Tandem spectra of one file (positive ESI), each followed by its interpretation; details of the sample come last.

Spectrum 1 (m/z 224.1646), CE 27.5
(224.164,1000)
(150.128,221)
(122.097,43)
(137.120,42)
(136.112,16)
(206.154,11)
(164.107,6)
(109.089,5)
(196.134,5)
Likely formula C13H21NO2 ([M+H]+, ion C13H22NO2+).
Candidates for C13H21NO2 [M+H]+, with the chance of each: CCn1c(C)c(C)c(CC(C)C(=O)O)c1C (in silico): 6%; 2-(5-ethyl-4-methyl-2-propyl-1H-pyrrol-3-yl)propanoic acid, CCCc1[nH]c(CC)c(C)c1C(C)C(=O)O: 4%; something else: 90%
Annotated peaks: 224.164 C13H22NO2+ precursor; 206.154 C13H20NO+ (H2O lost); 150.128 C10H16N+ (C3H6O2 lost); 136.112 C9H14N+ (C4H8O2 lost); 122.097 C8H12N+

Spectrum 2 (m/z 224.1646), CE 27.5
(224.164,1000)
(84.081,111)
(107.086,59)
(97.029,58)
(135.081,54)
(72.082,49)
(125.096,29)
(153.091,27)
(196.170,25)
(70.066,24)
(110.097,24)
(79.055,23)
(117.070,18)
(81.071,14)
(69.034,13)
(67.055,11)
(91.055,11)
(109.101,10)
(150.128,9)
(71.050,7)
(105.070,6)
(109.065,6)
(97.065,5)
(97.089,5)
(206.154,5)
The ion is C13H22NO2+.
Annotated peaks: 224.164 C13H22NO2+ precursor; 206.154 C13H20NO+ (H2O lost); 196.170 C12H22NO+ (CO lost); 153.091 C9H13O2+ (C4H9N lost); 150.128 C10H16N+ (C3H6O2 lost); 135.081 C9H11O+ (C4H11NO lost); 125.096 C8H13O+ (C5H9NO lost); 117.070 C9H9+; 110.097 C7H12N+; 109.101 C8H13+; 109.065 C7H9O+; 107.086 C8H11+; 105.070 C8H9+; 97.065 C6H9O+; 97.029 C5H5O2+; 91.055 C7H7+; 84.081 C5H10N+; 81.071 C6H9+; 79.055 C6H7+; 72.082 C4H10N+; 71.050 C4H7O+; 70.066 C4H8N+; 69.034 C4H5O+; 67.055 C5H7+

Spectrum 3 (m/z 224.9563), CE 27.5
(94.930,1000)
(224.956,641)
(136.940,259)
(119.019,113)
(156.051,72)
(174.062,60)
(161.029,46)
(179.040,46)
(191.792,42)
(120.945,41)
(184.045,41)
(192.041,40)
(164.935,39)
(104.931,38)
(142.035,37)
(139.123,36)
Not annotated.

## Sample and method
Species named by the depositors: Stemona japonica
Acquired on: Q Exactive
Project: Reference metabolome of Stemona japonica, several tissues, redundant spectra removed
